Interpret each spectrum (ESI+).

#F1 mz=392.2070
71.0861 40
123.0441 999 C7H7O2+
124.0475 27
149.0234 510
149.0608 30
150.0276 69
163.0764 80 C10H11O2+
167.0346 30
187.1128 100 C13H15O+
205.1232 68 C13H17O2+
315.1581 173 C19H23O4+ (loss of C2H7NO2)
316.1634 25
Assignment: Tentative: 1,7-bis(3,4-dihydroxyphenyl)heptan-3-yl acetate (C21H26O6, [M+NH4]+), CC(=O)OC(CCCCc1ccc(O)c(O)c1)CCc1ccc(O)c(O)c1, or a close isomer. Retention 6.6 min.

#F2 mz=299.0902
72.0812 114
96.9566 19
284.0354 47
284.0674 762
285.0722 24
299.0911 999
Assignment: Not annotated. Retention 6.6 min.

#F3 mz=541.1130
99.0053 35
121.0280 45
248.9554 35
311.0562 39
387.0862 553 C23H15O6+
388.0910 44
389.1023 339 C23H17O6+
390.1053 52
415.0816 999 C24H15O7+
416.0835 182
474.9837 41
541.1135 332 C30H21O10+ (precursor)
Assignment: Level 2: Volkensiflavone | C30H20O10 | [M+H]+ | O=C1c2c(O)cc(O)cc2OC(c2ccc(O)cc2)C1c1c(O)cc(O)c2c(=O)cc(-c3ccc(O)cc3)oc12. Retention 6.7 min.

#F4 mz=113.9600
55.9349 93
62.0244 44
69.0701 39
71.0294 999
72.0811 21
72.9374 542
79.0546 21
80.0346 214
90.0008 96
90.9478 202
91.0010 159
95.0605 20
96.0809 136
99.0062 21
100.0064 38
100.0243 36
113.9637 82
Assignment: Not annotated. Retention 6.7 min.

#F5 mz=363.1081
57.0705 44
90.9769 121
137.0605 71
149.0236 30
158.9643 96
208.8605 22
255.0660 27 C15H11O4+
256.0721 74
257.0448 25 C14H9O5+
261.8753 22
271.0605 87 C15H11O5+ (loss of C3H8O3)
272.0676 643 C15H12O5+•
273.0722 27
287.0910 639 C16H15O5+ (loss of C2H4O3)
288.0948 99
299.0547 999 C16H11O6+ (loss of C2H8O2)
300.0576 83
321.0731 34
331.0804 183 C17H15O7+ (loss of CH4O)
Assignment: Putatively methyl asterrate (C18H18O8, [M+H]+): COC(=O)c1cc(O)cc(OC)c1Oc1cc(C)cc(O)c1C(=O)OC. Retention 6.7 min.

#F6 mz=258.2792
55.0548 62 C4H7+
57.0704 69 C4H9+
69.0703 177 C5H9+
71.0859 50 C5H11+
83.0857 135 C6H11+
85.9635 34
97.1014 66 C7H13+
234.9519 63
240.2685 999 C16H34N+ (loss of H2O)
241.2717 123
258.2789 494 C16H36NO+ (precursor)
Assignment: Likely formula C16H35NO ([M+H]+, ion C16H36NO+). Retention 6.7 min.
Ranked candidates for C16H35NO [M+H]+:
1-aminohexadecan-2-ol, CCCCCCCCCCCCCCC(O)CN: 0.22
CCCCCCCCCCCCC(O)CCCN (in silico): 0.03
something else: 0.75

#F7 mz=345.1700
89.0597 24
105.0334 21
123.0442 372 C7H7O2+
149.0597 66 C9H9O2+
153.0547 999 C8H9O3+
154.0583 24
163.0753 105 C10H11O2+
187.1122 77 C13H15O+
203.1060 23
205.1215 29
315.7336 20
345.1713 62 C20H25O5+ (precursor)
Assignment: Ion formula C20H25O5+; adduct and structure open. Retention 6.7 min.

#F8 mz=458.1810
85.0650 54 C5H9O+
107.0492 105 C7H7O+ hydroxybenzyl
121.0286 59 C7H5O2+
131.0492 90 C9H7O+
159.0444 97 C10H7O2+
161.0962 102 C11H13O+
173.0963 790 C12H13O+
179.1071 135 C11H15O2+
191.0708 64 C11H11O3+
191.1068 999 C12H15O2+
192.1098 83
203.0340 336 C11H7O4+
247.0749 52 C17H11O2+
249.0908 101 C17H13O2+
265.0869 64
275.0704 153
279.0656 85 C17H11O4+
281.0796 99
291.0639 54
293.0804 193 C18H13O4+
309.0743 179
317.1177 55 C21H17O3+
319.1330 120 C21H19O3+
329.1174 178 C22H17O3+
335.1278 235 C21H19O4+
347.1286 253 C22H19O4+
353.1385 140 C21H21O5+
363.1232 403 C22H19O5+ (loss of C2H9NO3)
364.1263 68
365.1391 133 C22H21O5+ (loss of C2H7NO3)
369.0976 78 C20H17O7+ (loss of C4H11NO)
381.1348 97 C22H21O6+ (loss of C2H7NO2)
391.1185 111 C23H19O6+ (loss of CH9NO2)
409.1284 93 C23H21O7+ (loss of CH7NO)
423.1445 98 C24H23O7+ (loss of H2O + NH3)
441.1553 326 C24H25O8+ (loss of NH3)
Assignment: [M+NH4]+ of Butyrolactone III (C24H24O8); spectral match. COC(=O)C1(Cc2ccc(O)c(CC3OC3(C)C)c2)OC(=O)C(O)=C1c1ccc(O)cc1. Retention 6.8 min.

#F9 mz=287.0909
126.0437 21
201.8289 23
240.9105 23
256.0724 33
272.0679 369 C15H12O5+•
287.0907 999 C16H15O5+ (precursor)
Assignment: Ion formula C16H15O5+; adduct and structure open. May be an in-source fragment. Retention 6.8 min.

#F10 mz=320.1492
72.0812 31
93.0702 25
95.0859 78 C7H11+
109.1016 36
121.1020 31
135.0441 999 C8H7O2+
135.1176 23
136.0478 31
161.1325 27
163.1488 37
241.9366 21
275.0912 641 C15H15O5+ (loss of C2H7N)
276.0950 34
306.0509 42
Assignment: Likely formula C17H18O5 ([M+NH4]+, ion C17H22NO5+). Retention 6.8 min.

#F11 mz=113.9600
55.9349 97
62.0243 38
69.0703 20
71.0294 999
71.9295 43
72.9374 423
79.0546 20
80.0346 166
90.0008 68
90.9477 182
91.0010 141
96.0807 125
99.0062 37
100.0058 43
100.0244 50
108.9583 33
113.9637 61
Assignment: No annotation. Retention 6.9 min.

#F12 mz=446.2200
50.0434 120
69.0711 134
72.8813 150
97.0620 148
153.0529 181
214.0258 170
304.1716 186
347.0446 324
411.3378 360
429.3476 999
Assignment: Unknown. Retention 6.9 min.

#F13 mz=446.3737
84.9069 16
179.0703 23
333.7855 18
347.0441 29
411.3368 148 C27H43N2O+ (loss of H2O + NH3)
412.3292 30
429.3479 334 C27H45N2O2+ (loss of NH3)
446.3739 999 C27H48N3O2+ (precursor)
Assignment: Ion formula C27H48N3O2+; adduct and structure open. Retention 7.0 min.

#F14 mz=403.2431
72.0810 703 C4H10N+
104.9524 23
109.0114 24
153.0549 43 C8H9O3+
172.1333 999 C9H18NO2+
173.1365 42
179.0703 34
200.1279 129 C10H18NO3+
343.2238 36
390.8283 26
Assignment: Likely formula C19H34N2O7 ([M+H]+, ion C19H35N2O7+). Likely class: Peptidomimetics. Retention 7.0 min.

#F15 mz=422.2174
123.0441 321 C7H7O2+
149.0601 76 C9H9O2+
153.0547 999 C8H9O3+
154.0581 48
163.0755 123 C10H11O2+
179.0703 24 C10H11O3+
187.1119 84 C13H15O+
203.1064 25 C13H15O2+
205.1228 69 C13H17O2+
345.1700 343 C20H25O5+ (loss of C2H7NO2)
346.1718 36
Assignment: [1-(3,4-dihydroxy-5-methoxyphenyl)-7-(3,4-dihydroxyphenyl)heptan-3-yl] acetate, C22H28O7, [M+NH4]+, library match (level 2). SMILES COc1cc(CCC(CCCCc2ccc(O)c(O)c2)OC(C)=O)cc(O)c1O. Retention 7.0 min.

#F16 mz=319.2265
69.0703 63 C5H9+
81.0700 26
83.0856 25
93.0698 110 C7H9+
95.0856 193 C7H11+
105.0700 58 C8H9+
107.0856 155 C8H11+
109.1014 152 C8H13+
119.0857 56 C9H11+
121.1011 247 C9H13+
123.1169 23
133.1013 47 C10H13+
135.0441 999 C8H7O2+
135.1169 144 C10H15+
139.0754 67 C8H11O2+
145.1013 52 C11H13+
147.1169 41 C11H15+
149.1326 147 C11H17+
153.0913 55 C9H13O2+
159.1167 52 C12H15+
161.1323 50 C12H17+
163.1483 265 C12H19+
171.1019 43 C9H15O3+
185.1326 45 C14H17+
191.1801 47 C14H23+
203.1795 50 C15H23+
205.1228 45 C13H17O2+
231.1377 45 C15H19O2+ (loss of C5H12O)
255.2104 120 C19H27+ (loss of CH2O2 + H2O)
273.2209 74 C19H29O+ (loss of CH2O2)
275.0910 659
283.2061 23
300.2676 51
301.2157 219 C20H29O2+ (loss of H2O)
301.2702 56
319.2264 152 C20H31O3+ (precursor)
Assignment: Ion formula C20H31O3+; adduct and structure open. Retention 7.0 min.

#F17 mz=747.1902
294.0499 31
325.0681 150 C16H14NaO6+
385.0899 999 C18H18NaO8+
386.0929 109
Assignment: Ion formula C36H36NaO16+; adduct and structure open. Retention 7.0 min.

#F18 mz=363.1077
244.0729 25
255.0657 29 C15H11O4+
256.0725 50
257.0443 36 C14H9O5+
271.0596 112 C15H11O5+ (loss of C3H8O3)
272.0678 623 C15H12O5+•
273.0709 65
284.0309 22
287.0910 654 C16H15O5+ (loss of C2H4O3)
288.0949 63
299.0545 999 C16H11O6+ (loss of C2H8O2)
300.0575 110
331.0811 159 C17H15O7+ (loss of CH4O)
Assignment: Neutral formula C18H18O8 ([M+H]+); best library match methyl asterrate, SMILES c1c(O)cc(C(=O)OC)c(Oc2cc(C)cc(O)c2C(=O)OC)c1OC. Retention 7.1 min.

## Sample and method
Instrument: Q-Exactive plus
Run type: standard
Dose: concentration level 2
Method: MS1 resolution 35K, TOP4
Material: NIH standard mixture
Data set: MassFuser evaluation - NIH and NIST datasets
